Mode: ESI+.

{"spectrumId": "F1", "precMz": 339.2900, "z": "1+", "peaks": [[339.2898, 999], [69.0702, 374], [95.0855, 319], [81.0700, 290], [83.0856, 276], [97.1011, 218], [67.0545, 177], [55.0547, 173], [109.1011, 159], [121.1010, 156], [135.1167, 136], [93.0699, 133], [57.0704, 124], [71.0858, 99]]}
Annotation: The ion is C21H39O3+. Likely class: Glycerolipids. Possibly formed in the source. RT = 403 s.
Peak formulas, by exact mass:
  339.2898 precursor
  135.1167 C10H15+
  109.1011 C8H13+
  97.1011 C7H13+
  95.0855 C7H11+
  93.0699 C7H9+
  83.0856 C6H11+
  81.0700 C6H9+
  71.0858 C5H11+
  69.0702 C5H9+
  67.0545 C5H7+
  57.0704 C4H9+
  55.0547 C4H7+

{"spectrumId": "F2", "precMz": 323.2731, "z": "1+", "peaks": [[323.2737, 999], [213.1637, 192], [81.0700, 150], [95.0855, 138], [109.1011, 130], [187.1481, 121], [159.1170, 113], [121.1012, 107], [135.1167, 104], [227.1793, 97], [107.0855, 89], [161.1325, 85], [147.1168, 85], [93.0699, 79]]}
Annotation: The ion is C24H35+. RT = 404 s.
Peak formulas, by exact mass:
  323.2737 precursor
  227.1793 C17H23+
  213.1637 C16H21+
  187.1481 C14H19+
  161.1325 C12H17+
  159.1170 C12H15+
  147.1168 C11H15+
  135.1167 C10H15+
  109.1011 C8H13+
  107.0855 C8H11+
  95.0855 C7H11+
  93.0699 C7H9+
  81.0700 C6H9+

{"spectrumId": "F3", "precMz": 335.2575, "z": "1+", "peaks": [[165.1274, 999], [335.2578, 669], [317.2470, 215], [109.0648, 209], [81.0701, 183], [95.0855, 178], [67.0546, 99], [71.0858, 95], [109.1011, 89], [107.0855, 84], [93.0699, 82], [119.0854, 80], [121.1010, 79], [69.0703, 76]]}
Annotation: The ion is C21H35O3+. RT = 404 s.
Peak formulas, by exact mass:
  335.2578 precursor
  317.2470 C21H33O2+
  165.1274 C11H17O+
  119.0854 C9H11+
  109.1011 C8H13+
  109.0648 C7H9O+
  107.0855 C8H11+
  95.0855 C7H11+
  93.0699 C7H9+
  81.0701 C6H9+
  71.0858 C5H11+
  69.0703 C5H9+
  67.0546 C5H7+

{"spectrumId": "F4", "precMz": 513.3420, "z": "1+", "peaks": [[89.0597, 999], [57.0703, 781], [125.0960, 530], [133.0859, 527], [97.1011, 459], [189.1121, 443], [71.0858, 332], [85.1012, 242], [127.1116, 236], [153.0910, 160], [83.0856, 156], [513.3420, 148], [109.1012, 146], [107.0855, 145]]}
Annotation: The ion is C28H49O8+. Another ion of the same compound would help confirm this. RT = 407 s.
Peak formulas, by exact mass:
  513.3420 precursor
  189.1121 C9H17O4+
  153.0910 C9H13O2+
  127.1116 C8H15O+
  125.0960 C8H13O+
  109.1012 C8H13+
  107.0855 C8H11+
  97.1011 C7H13+
  85.1012 C6H13+
  83.0856 C6H11+
  71.0858 C5H11+
  57.0703 C4H9+

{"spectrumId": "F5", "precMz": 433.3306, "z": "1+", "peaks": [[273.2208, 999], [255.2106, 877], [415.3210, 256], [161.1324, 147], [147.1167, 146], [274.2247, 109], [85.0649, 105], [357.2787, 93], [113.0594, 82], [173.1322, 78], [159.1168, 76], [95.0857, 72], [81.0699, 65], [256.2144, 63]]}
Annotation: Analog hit: Tigogenin | CC1CCC2(OC1)OC1CC3C4CCC5CC(O)CCC5(C)C4CCC3(C)C1C2C | [M+H]+ | delta +15.9949 | +O. Formula C27H44O4, [M+H]+. Probably an extra oxygen (hydroxylated or oxidized form); the site is not known. The scaffold is a hypothesis. RT = 408 s.
Peak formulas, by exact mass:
  273.2208 C19H29O+
  255.2106 C19H27+
  173.1322 C13H17+
  161.1324 C12H17+
  159.1168 C12H15+
  147.1167 C11H15+
  95.0857 C7H11+
  85.0649 C5H9O+
  81.0699 C6H9+

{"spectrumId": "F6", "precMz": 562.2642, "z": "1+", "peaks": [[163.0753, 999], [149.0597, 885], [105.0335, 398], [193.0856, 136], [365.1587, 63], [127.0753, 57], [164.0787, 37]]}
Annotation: Ion C29H40NO10+, likely [M+NH4]+ of C29H36O10; structure open. Likely class: Benzene and substituted derivatives. RT = 409 s.
Peak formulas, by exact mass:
  365.1587 C19H25O7+
  193.0856 C11H13O3+
  163.0753 C10H11O2+
  149.0597 C9H9O2+
  127.0753 C7H11O2+
  105.0335 C7H5O+

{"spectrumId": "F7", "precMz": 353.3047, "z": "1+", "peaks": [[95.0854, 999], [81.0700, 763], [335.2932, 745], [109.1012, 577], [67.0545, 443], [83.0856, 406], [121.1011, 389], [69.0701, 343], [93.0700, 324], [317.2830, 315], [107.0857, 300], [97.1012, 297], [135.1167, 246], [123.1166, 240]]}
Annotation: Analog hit: FA 18:2;O | [M+H]+ | delta +56.0626 | +C4H8. Likely C22H40O3, observed as [M+H]+. Suggests C4H8 more (longer chain). The link is tentative. RT = 414 s.
Peak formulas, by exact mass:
  335.2932 C22H39O2+
  317.2830 C22H37O+
  135.1167 C10H15+
  123.1166 C9H15+
  109.1012 C8H13+
  107.0857 C8H11+
  97.1012 C7H13+
  95.0854 C7H11+
  93.0700 C7H9+
  83.0856 C6H11+
  81.0700 C6H9+
  69.0701 C5H9+
  67.0545 C5H7+

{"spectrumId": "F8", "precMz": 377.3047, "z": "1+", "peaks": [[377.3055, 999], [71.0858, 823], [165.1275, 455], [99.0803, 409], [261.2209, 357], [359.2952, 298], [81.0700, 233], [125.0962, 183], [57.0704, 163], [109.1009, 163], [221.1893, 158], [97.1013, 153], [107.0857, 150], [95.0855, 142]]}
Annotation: The ion is C24H41O3+. RT = 415 s.
Peak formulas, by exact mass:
  377.3055 precursor
  359.2952 C24H39O2+
  261.2209 C18H29O+
  221.1893 C15H25O+
  165.1275 C11H17O+
  125.0962 C8H13O+
  109.1009 C8H13+
  107.0857 C8H11+
  99.0803 C6H11O+
  97.1013 C7H13+
  95.0855 C7H11+
  81.0700 C6H9+
  71.0858 C5H11+
  57.0704 C4H9+

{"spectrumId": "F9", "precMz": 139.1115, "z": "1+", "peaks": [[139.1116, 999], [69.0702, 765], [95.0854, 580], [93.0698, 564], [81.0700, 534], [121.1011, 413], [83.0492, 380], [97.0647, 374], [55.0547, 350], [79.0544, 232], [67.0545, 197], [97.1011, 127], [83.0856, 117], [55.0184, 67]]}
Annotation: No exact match. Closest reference: Perillaldehyde, C=C(C)C1CC=C(C=O)CC1 ([M+H]+ 151.1117), shifted by -12.0000 (-C). Ion C9H15O+, neutral C9H14O. Treat the relationship as a lead only. RT = 418 s.
Peak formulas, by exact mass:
  139.1116 precursor
  97.1011 C7H13+
  97.0647 C6H9O+
  95.0854 C7H11+
  93.0698 C7H9+
  83.0856 C6H11+
  83.0492 C5H7O+
  81.0700 C6H9+
  79.0544 C6H7+
  69.0702 C5H9+
  67.0545 C5H7+
  55.0547 C4H7+
  55.0184 C3H3O+

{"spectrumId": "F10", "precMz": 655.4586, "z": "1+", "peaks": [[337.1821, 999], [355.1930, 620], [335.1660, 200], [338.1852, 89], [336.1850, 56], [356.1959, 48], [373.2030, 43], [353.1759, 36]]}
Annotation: No annotation. RT = 419 s

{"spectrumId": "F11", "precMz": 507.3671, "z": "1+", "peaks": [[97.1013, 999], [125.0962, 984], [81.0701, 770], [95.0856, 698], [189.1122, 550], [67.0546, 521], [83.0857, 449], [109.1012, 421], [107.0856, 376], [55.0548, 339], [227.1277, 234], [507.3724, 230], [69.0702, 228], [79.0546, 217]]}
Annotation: The ion is C30H51O6+. RT = 420 s.
Peak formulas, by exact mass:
  507.3724 precursor
  227.1277 C12H19O4+
  189.1122 C9H17O4+
  125.0962 C8H13O+
  109.1012 C8H13+
  107.0856 C8H11+
  97.1013 C7H13+
  95.0856 C7H11+
  83.0857 C6H11+
  81.0701 C6H9+
  79.0546 C6H7+
  69.0702 C5H9+
  67.0546 C5H7+
  55.0548 C4H7+

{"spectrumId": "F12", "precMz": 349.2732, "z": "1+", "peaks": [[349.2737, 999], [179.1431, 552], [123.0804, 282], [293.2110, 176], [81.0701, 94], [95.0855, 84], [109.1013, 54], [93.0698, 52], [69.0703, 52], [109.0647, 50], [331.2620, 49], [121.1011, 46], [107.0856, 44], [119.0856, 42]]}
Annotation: The ion is C22H37O3+. RT = 421 s.
Peak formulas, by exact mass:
  349.2737 precursor
  331.2620 C22H35O2+
  293.2110 C18H29O3+
  179.1431 C12H19O+
  123.0804 C8H11O+
  119.0856 C9H11+
  109.1013 C8H13+
  109.0647 C7H9O+
  107.0856 C8H11+
  95.0855 C7H11+
  93.0698 C7H9+
  81.0701 C6H9+
  69.0703 C5H9+
Ranked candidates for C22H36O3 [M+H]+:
  42% 12,15-Epoxy-13,14-dimethyleicosa-10,12,14-trienoic acid, CCCCCc1oc(C=CCCCCCCCCC(=O)O)c(C)c1C
  58% something else

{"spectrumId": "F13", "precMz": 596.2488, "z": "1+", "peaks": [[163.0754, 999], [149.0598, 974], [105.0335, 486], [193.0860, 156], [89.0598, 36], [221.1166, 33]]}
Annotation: Ion C32H38NO10+, likely [M+NH4]+ of C32H34O10; structure open. RT = 423 s.
Peak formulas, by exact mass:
  193.0860 C11H13O3+
  163.0754 C10H11O2+
  149.0598 C9H9O2+
  105.0335 C7H5O+

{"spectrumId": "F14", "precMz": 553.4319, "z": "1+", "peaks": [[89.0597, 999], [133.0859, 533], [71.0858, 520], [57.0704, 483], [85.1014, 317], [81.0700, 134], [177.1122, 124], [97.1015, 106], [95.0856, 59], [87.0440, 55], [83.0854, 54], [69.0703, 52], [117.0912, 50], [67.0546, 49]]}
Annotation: Ion C29H61O9+, likely [M+H]+ of C29H60O9; structure open. RT = 424 s.
Peak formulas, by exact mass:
  177.1122 C8H17O4+
  133.0859 C6H13O3+
  117.0912 C6H13O2+
  97.1015 C7H13+
  95.0856 C7H11+
  89.0597 C4H9O2+
  87.0440 C4H7O2+
  85.1014 C6H13+
  83.0854 C6H11+
  81.0700 C6H9+
  71.0858 C5H11+
  69.0703 C5H9+
  67.0546 C5H7+
  57.0704 C4H9+
Ranked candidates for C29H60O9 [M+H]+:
  27% CCCCCCCCCCCCCOCCOCCOCCOCCOCCOCCOCCOCCO
  3% CCCCCCC(C)CCCCCOCCOCCOCCOCCOCCOCCOCCOCCO (in silico)
  70% something else

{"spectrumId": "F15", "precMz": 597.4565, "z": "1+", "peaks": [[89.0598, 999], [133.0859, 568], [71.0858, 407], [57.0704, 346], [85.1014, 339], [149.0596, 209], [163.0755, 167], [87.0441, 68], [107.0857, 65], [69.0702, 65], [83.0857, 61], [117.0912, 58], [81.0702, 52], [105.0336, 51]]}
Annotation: The ion is C31H65O10+. RT = 425 s.
Peak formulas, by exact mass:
  163.0755 C10H11O2+
  149.0596 C9H9O2+
  133.0859 C6H13O3+
  117.0912 C6H13O2+
  107.0857 C8H11+
  105.0336 C7H5O+
  89.0598 C4H9O2+
  87.0441 C4H7O2+
  85.1014 C6H13+
  83.0857 C6H11+
  81.0702 C6H9+
  71.0858 C5H11+
  69.0702 C5H9+
  57.0704 C4H9+

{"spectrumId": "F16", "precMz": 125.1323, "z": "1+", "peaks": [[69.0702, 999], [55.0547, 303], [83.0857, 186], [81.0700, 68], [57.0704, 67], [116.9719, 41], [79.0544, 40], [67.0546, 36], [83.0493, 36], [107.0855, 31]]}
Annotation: The ion is C9H17+. RT = 430 s.
Peak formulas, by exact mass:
  83.0857 C6H11+
  81.0700 C6H9+
  69.0702 C5H9+
  57.0704 C4H9+
  55.0547 C4H7+

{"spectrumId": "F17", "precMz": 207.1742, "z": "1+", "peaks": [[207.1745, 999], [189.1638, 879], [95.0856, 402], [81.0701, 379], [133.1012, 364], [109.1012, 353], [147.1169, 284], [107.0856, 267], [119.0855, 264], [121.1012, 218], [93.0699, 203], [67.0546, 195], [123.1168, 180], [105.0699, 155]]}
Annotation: The ion is C14H23O+. RT = 430 s.
Peak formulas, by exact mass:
  207.1745 precursor
  189.1638 C14H21+
  147.1169 C11H15+
  133.1012 C10H13+
  123.1168 C9H15+
  119.0855 C9H11+
  109.1012 C8H13+
  107.0856 C8H11+
  105.0699 C8H9+
  95.0856 C7H11+
  93.0699 C7H9+
  81.0701 C6H9+
  67.0546 C5H7+

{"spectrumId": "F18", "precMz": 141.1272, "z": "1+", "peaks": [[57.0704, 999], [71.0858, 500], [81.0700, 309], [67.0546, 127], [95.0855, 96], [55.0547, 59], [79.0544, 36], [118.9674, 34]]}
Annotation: The ion is C9H17O+. RT = 431 s.
Peak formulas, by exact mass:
  95.0855 C7H11+
  81.0700 C6H9+
  71.0858 C5H11+
  67.0546 C5H7+
  57.0704 C4H9+
  55.0547 C4H7+

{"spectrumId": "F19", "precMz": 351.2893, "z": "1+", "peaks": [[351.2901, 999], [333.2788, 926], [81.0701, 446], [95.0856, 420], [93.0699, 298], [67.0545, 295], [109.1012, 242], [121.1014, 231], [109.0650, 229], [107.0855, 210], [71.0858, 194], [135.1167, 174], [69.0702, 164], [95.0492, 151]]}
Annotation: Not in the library, but it fragments like FA 18:3;O offset by +56.0626 = +C4H8. Likely C22H38O3, observed as [M+H]+. Likely change: C4H8 more (longer chain). The link is tentative. RT = 432 s.
Peak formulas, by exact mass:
  351.2901 precursor
  333.2788 C22H37O2+
  135.1167 C10H15+
  109.1012 C8H13+
  107.0855 C8H11+
  95.0856 C7H11+
  95.0492 C6H7O+
  93.0699 C7H9+
  81.0701 C6H9+
  71.0858 C5H11+
  69.0702 C5H9+
  67.0545 C5H7+

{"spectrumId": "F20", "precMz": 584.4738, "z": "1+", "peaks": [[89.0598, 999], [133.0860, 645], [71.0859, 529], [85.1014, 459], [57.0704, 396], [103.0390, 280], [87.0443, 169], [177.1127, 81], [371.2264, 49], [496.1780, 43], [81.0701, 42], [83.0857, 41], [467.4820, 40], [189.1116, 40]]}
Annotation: Ion C30H66NO9+, likely [M+NH4]+ of C30H62O9; structure open. Likely class: Organooxygen compounds. RT = 435 s.
Peak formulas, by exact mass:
  371.2264 C16H35O9+
  177.1127 C8H17O4+
  133.0860 C6H13O3+
  103.0390 C4H7O3+
  89.0598 C4H9O2+
  87.0443 C4H7O2+
  85.1014 C6H13+
  83.0857 C6H11+
  81.0701 C6H9+
  71.0859 C5H11+
  57.0704 C4H9+
Ranked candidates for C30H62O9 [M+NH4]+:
  50% CCCCCCCCCCCCCCOCCOCCOCCOCCOCCOCCOCCOCCO
  50% something else

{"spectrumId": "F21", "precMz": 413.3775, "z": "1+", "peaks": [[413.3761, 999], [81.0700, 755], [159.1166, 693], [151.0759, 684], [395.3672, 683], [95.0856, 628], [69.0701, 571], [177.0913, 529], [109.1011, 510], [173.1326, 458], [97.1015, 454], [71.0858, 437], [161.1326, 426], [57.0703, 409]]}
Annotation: The ion is C29H49O+. Likely class: Steroids and steroid derivatives. RT = 437 s.
Peak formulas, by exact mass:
  413.3761 precursor
  395.3672 C29H47+
  173.1326 C13H17+
  161.1326 C12H17+
  159.1166 C12H15+
  109.1011 C8H13+
  97.1015 C7H13+
  95.0856 C7H11+
  81.0700 C6H9+
  71.0858 C5H11+
  69.0701 C5H9+
  57.0703 C4H9+

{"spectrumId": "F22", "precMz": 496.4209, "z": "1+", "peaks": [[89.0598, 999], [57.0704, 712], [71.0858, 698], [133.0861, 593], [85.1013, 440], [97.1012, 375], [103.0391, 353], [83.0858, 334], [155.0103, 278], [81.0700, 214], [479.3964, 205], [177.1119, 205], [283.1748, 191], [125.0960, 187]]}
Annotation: Ion C26H58NO7+, likely [M+NH4]+ of C26H54O7; structure open. RT = 439 s.
Peak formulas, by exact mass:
  283.1748 C12H27O7+
  125.0960 C8H13O+
  103.0391 C4H7O3+
  97.1012 C7H13+
  85.1013 C6H13+
  83.0858 C6H11+
  81.0700 C6H9+
  71.0858 C5H11+
  57.0704 C4H9+
Ranked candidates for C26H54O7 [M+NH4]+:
  48% 3,6,9,12,15,18-Hexaoxadotriacontan-1-ol, CCCCCCCCCCCCCCOCCOCCOCCOCCOCCOCCO
  52% something else

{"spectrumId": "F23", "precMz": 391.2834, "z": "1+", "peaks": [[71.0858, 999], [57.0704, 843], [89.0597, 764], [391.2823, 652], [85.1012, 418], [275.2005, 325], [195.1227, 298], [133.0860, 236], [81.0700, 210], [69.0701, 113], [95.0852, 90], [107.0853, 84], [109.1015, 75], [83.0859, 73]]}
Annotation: The ion is C24H39O4+. RT = 440 s.
Peak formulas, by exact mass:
  391.2823 precursor
  275.2005 C18H27O2+
  109.1015 C8H13+
  107.0853 C8H11+
  95.0852 C7H11+
  85.1012 C6H13+
  83.0859 C6H11+
  81.0700 C6H9+
  71.0858 C5H11+
  69.0701 C5H9+
  57.0704 C4H9+

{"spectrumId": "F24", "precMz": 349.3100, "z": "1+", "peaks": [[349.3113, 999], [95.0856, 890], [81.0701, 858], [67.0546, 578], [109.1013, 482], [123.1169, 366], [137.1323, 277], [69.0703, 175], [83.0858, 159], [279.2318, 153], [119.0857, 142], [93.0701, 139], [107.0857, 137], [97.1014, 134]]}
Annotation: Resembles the [M+H-H2O]+ spectrum of FA 20:2;O (m/z 307.2632); the precursor differs by +C3H6. Ion formula C23H41O2+. Probably C3H6 more (longer chain); the site is not known. Treat the relationship as a lead only. RT = 442 s.
Peak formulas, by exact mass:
  349.3113 precursor
  279.2318 C18H31O2+
  137.1323 C10H17+
  123.1169 C9H15+
  119.0857 C9H11+
  109.1013 C8H13+
  107.0857 C8H11+
  97.1014 C7H13+
  95.0856 C7H11+
  93.0701 C7H9+
  83.0858 C6H11+
  81.0701 C6H9+
  69.0703 C5H9+
  67.0546 C5H7+

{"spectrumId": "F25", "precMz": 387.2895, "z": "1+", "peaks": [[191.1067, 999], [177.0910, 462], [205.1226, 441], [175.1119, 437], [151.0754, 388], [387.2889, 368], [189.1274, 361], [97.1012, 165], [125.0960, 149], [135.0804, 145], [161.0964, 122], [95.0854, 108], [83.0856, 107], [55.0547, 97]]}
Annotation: Best ion formula, uncertain: C25H39O3+. RT = 443 s.
Peak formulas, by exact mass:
  387.2889 precursor
  205.1226 C13H17O2+
  191.1067 C12H15O2+
  189.1274 C13H17O+
  177.0910 C11H13O2+
  175.1119 C12H15O+
  161.0964 C11H13O+
  151.0754 C9H11O2+
  135.0804 C9H11O+
  125.0960 C8H13O+
  97.1012 C7H13+
  95.0854 C7H11+
  83.0856 C6H11+
  55.0547 C4H7+

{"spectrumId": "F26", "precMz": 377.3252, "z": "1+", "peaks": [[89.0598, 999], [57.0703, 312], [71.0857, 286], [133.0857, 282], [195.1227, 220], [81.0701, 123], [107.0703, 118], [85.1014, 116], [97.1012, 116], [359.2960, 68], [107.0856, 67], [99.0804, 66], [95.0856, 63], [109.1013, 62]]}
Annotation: Ion C21H45O5+, likely [M+H]+ of C21H44O5; structure open. RT = 453 s.
Peak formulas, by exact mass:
  195.1227 C8H19O5+
  109.1013 C8H13+
  107.0856 C8H11+
  107.0703 C4H11O3+
  99.0804 C6H11O+
  97.1012 C7H13+
  95.0856 C7H11+
  85.1014 C6H13+
  81.0701 C6H9+
  71.0857 C5H11+
  57.0703 C4H9+
Ranked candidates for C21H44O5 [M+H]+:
  17% 2-[2-[2-(2-tridecoxyethoxy)ethoxy]ethoxy]ethanol, CCCCCCCCCCCCCOCCOCCOCCOCCO
  83% something else

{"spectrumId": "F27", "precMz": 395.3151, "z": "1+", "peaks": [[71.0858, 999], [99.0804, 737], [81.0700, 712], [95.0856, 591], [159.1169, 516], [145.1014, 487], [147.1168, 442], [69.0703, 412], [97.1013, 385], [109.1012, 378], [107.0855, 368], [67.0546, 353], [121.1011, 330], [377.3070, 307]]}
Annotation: Best ion formula, uncertain: C24H43O4+. RT = 455 s.
Peak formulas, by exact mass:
  159.1169 C12H15+
  147.1168 C11H15+
  145.1014 C11H13+
  109.1012 C8H13+
  107.0855 C8H11+
  99.0804 C6H11O+
  97.1013 C7H13+
  95.0856 C7H11+
  81.0700 C6H9+
  71.0858 C5H11+
  69.0703 C5H9+
  67.0546 C5H7+

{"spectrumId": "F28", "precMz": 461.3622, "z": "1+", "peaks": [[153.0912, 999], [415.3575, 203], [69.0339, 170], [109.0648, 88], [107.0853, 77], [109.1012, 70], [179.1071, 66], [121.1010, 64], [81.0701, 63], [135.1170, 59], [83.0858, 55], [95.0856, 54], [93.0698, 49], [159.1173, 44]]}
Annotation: The ion is C29H49O4+. RT = 457 s.
Peak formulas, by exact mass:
  415.3575 C28H47O2+
  179.1071 C11H15O2+
  159.1173 C12H15+
  153.0912 C9H13O2+
  135.1170 C10H15+
  109.1012 C8H13+
  109.0648 C7H9O+
  107.0853 C8H11+
  95.0856 C7H11+
  93.0698 C7H9+
  83.0858 C6H11+
  81.0701 C6H9+
  69.0339 C4H5O+

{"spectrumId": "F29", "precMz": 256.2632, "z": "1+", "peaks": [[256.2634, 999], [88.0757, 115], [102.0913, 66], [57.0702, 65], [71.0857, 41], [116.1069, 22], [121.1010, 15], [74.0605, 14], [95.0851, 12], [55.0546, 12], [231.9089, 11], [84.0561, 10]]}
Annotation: Tentative: Palmitamide (C16H33NO, [M+H]+), CCCCCCCCCCCCCCCC(N)=O, or a close isomer. Chain, branch and double-bond positions are not determined. RT = 457 s.
Peak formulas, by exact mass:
  256.2634 precursor
  116.1069 C6H14NO+
  102.0913 C5H12NO+
  95.0851 C7H11+
  88.0757 C4H10NO+
  74.0605 C3H8NO+
  71.0857 C5H11+
  57.0702 C4H9+
  55.0546 C4H7+

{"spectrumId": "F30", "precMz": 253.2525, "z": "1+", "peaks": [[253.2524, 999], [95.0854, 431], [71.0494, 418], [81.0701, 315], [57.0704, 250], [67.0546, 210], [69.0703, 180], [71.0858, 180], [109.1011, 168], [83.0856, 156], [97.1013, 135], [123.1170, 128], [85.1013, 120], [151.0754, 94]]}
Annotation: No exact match. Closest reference: stearic acid, CCCCCCCCCCCCCCCCCC(=O)O ([M+H-H2O]+ 267.2682), shifted by -14.0157 (-CH2). That gives C17H33O+. The scaffold is a hypothesis. RT = 459 s.
Peak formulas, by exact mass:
  253.2524 precursor
  123.1170 C9H15+
  109.1011 C8H13+
  97.1013 C7H13+
  95.0854 C7H11+
  85.1013 C6H13+
  83.0856 C6H11+
  81.0701 C6H9+
  71.0858 C5H11+
  71.0494 C4H7O+
  69.0703 C5H9+
  67.0546 C5H7+
  57.0704 C4H9+

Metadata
Source: Homo sapiens
Acquired on: Q Exactive
Sample metadata: extract: ethanol-water (9:1); material: stool; method: C18 reverse phase, positive mode, Q Exactive; time: visit 2; treatment: baseline (normal sleep)
Study: ONR Primary - Stool
